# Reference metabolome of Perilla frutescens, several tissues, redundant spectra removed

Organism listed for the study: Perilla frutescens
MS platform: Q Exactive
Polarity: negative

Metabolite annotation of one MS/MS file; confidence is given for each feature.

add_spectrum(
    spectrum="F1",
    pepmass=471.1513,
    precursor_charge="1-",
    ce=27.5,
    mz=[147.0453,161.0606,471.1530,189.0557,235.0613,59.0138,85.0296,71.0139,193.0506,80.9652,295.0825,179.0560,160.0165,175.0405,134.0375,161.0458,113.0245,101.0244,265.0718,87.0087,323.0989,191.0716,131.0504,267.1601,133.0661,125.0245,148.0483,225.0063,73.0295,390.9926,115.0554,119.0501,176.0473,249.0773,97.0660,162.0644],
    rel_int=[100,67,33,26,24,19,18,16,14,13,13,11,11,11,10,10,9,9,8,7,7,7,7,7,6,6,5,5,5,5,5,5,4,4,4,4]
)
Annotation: C21H27O12-; most likely C21H28O12 as [M-H]-. No structure assigned.
Peaks:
  471.1530 = C21H27O12- (precursor)
  323.0989 = C12H19O10-
  295.0825 = C14H15O7-
  267.1601 = C15H23O4-
  265.0718 = C13H13O6-
  249.0773 = C13H13O5-
  235.0613 = C12H11O5-
  193.0506 = C10H9O4-
  191.0716 = C11H11O3-
  189.0557 = C11H9O3-
  179.0560 = C6H11O6-
  175.0405 = C10H7O3-
  161.0606 = C10H9O2-
  161.0458 = C6H9O5-
  147.0453 = C9H7O2-
  134.0375 = C8H6O2-•
  133.0661 = C9H9O-
  131.0504 = C9H7O-
  125.0245 = C6H5O3-
  119.0501 = C8H7O-
  115.0554 = C9H7-
  113.0245 = C5H5O3-
  101.0244 = C4H5O3-
  97.0660 = C6H9O-
  87.0087 = C3H3O3-
  85.0296 = C4H5O2-
  73.0295 = C3H5O2-
  71.0139 = C3H3O2-
  59.0138 = C2H3O2-
Candidates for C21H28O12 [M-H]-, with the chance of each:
  Sibirioside A, O=C(C=Cc1ccccc1)OCC1OC(OC2(CO)OC(CO)C(O)C2O)C(O)C(O)C1O: 0.10
  not listed: 0.90

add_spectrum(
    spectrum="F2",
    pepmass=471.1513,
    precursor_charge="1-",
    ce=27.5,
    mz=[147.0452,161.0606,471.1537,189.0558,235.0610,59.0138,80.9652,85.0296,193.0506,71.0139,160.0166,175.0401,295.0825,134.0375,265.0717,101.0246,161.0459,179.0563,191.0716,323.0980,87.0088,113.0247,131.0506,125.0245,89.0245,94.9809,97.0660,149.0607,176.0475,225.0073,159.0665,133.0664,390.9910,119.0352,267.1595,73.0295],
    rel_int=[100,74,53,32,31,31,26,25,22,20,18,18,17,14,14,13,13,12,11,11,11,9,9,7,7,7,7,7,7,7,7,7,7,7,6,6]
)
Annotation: C21H27O12-; most likely C21H28O12 as [M-H]-. No structure assigned.
Peaks:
  471.1537 = C21H27O12- (precursor)
  295.0825 = C14H15O7-
  265.0717 = C13H13O6-
  235.0610 = C12H11O5-
  193.0506 = C10H9O4-
  191.0716 = C11H11O3-
  189.0558 = C11H9O3-
  179.0563 = C6H11O6-
  175.0401 = C10H7O3-
  161.0606 = C10H9O2-
  161.0459 = C6H9O5-
  159.0665 = C7H11O4-
  149.0607 = C9H9O2-
  147.0452 = C9H7O2-
  134.0375 = C8H6O2-•
  133.0664 = C9H9O-
  131.0506 = C9H7O-
  125.0245 = C6H5O3-
  119.0352 = C4H7O4-
  113.0247 = C5H5O3-
  101.0246 = C4H5O3-
  97.0660 = C6H9O-
  89.0245 = C3H5O3-
  87.0088 = C3H3O3-
  85.0296 = C4H5O2-
  73.0295 = C3H5O2-
  71.0139 = C3H3O2-
  59.0138 = C2H3O2-
Candidates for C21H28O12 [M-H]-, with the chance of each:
  Sibirioside A, O=C(C=Cc1ccccc1)OCC1OC(OC2(CO)OC(CO)C(O)C2O)C(O)C(O)C1O: 0.10
  not listed: 0.90

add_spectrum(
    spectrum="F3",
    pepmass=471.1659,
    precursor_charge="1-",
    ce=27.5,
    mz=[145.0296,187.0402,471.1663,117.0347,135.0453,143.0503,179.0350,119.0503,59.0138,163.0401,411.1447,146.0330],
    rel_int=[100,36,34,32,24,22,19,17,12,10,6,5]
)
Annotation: C25H27O9-; most likely C25H28O9 as [M-H]-. No structure assigned.
Peaks:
  471.1663 = C25H27O9- (precursor)
  411.1447 = C23H23O7-
  187.0402 = C11H7O3-
  179.0350 = C9H7O4-
  163.0401 = C9H7O3-
  145.0296 = C9H5O2-
  143.0503 = C10H7O-
  135.0453 = C8H7O2-
  119.0503 = C8H7O-
  117.0347 = C8H5O-
  59.0138 = C2H3O2-
Candidates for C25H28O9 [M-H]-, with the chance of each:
  CC(=O)CCc1ccc(OC2OC(COC(=O)C=Cc3ccc(O)cc3)C(O)C(O)C2O)cc1: 0.36
  CC(=O)CCc1ccc(OC2OC(CO)C(O)C(O)C2OC(=O)C=Cc2ccc(O)cc2)cc1: 0.19
  not listed: 0.45

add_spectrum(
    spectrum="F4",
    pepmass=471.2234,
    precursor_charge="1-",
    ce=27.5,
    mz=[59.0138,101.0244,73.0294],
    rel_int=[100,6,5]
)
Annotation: Ion C23H35O10-; neutral C23H36O10, RDBE 6; structure open.
Peaks:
  101.0244 = C4H5O3-
  73.0294 = C3H5O2-
  59.0138 = C2H3O2-

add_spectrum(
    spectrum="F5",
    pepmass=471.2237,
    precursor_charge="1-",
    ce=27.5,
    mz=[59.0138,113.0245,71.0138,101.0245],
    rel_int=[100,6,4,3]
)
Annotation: C23H35O10- fits the precursor and fragments; [M-H]- of C23H36O10. Structure not assigned.
Peaks:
  113.0245 = C5H5O3-
  71.0138 = C3H3O2-
  59.0138 = C2H3O2-

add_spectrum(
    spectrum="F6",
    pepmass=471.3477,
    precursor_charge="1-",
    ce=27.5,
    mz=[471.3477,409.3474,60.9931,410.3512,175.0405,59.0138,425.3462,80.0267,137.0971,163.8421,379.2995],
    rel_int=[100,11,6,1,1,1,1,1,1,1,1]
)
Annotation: Ion formula C30H47O4-; adduct and structure open.
Peaks:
  471.3477 = C30H47O4- (precursor)
  409.3474 = C29H45O-
  175.0405 = C10H7O3-
  137.0971 = C9H13O-
  60.9931 = CHO3-
  59.0138 = C2H3O2-

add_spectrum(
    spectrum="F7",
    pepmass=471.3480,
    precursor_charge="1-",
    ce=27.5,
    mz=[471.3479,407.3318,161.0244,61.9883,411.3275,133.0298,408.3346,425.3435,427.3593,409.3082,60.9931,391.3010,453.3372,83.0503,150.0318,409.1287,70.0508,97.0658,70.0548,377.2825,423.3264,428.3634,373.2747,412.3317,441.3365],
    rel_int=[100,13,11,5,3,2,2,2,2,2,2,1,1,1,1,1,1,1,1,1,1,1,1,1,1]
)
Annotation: Ion formula C30H47O4-; adduct and structure open.
Peaks:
  471.3479 = C30H47O4- (precursor)
  453.3372 = C30H45O3-
  427.3593 = C29H47O2-
  425.3435 = C29H45O2-
  411.3275 = C28H43O2-
  407.3318 = C29H43O-
  391.3010 = C28H39O-
  161.0244 = C9H5O3-
  133.0298 = C8H5O2-
  97.0658 = C6H9O-
  83.0503 = C5H7O-
  60.9931 = CHO3-

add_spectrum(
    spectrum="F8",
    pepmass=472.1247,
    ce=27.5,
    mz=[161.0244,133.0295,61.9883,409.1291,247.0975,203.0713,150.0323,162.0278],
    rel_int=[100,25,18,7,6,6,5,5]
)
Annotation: Unknown.

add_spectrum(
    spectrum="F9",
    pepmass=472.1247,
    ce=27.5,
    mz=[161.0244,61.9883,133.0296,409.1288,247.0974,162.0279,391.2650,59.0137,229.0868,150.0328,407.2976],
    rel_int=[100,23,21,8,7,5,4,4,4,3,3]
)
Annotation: Unassigned.

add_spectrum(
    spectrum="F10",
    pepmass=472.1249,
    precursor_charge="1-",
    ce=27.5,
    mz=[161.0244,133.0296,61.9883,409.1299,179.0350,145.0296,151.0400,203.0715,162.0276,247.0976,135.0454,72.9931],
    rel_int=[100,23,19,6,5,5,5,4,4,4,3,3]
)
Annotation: Level 4: C23H22NO10-.
Peaks:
  203.0715 = C12H11O3-
  179.0350 = C9H7O4-
  161.0244 = C9H5O3-
  151.0400 = C8H7O3-
  145.0296 = C9H5O2-
  133.0296 = C8H5O2-

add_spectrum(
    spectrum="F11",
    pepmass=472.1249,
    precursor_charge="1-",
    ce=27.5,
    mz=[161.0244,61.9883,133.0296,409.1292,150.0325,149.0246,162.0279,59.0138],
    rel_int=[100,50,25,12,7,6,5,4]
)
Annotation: Formula only (level 4): ion C23H22NO10-; adduct uncertain.
Peaks:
  161.0244 = C9H5O3-
  149.0246 = C8H5O3-
  133.0296 = C8H5O2-
  59.0138 = C2H3O2-

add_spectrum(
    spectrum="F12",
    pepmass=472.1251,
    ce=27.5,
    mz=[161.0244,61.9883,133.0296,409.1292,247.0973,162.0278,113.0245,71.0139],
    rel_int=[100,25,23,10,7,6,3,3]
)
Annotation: No confident match or formula.
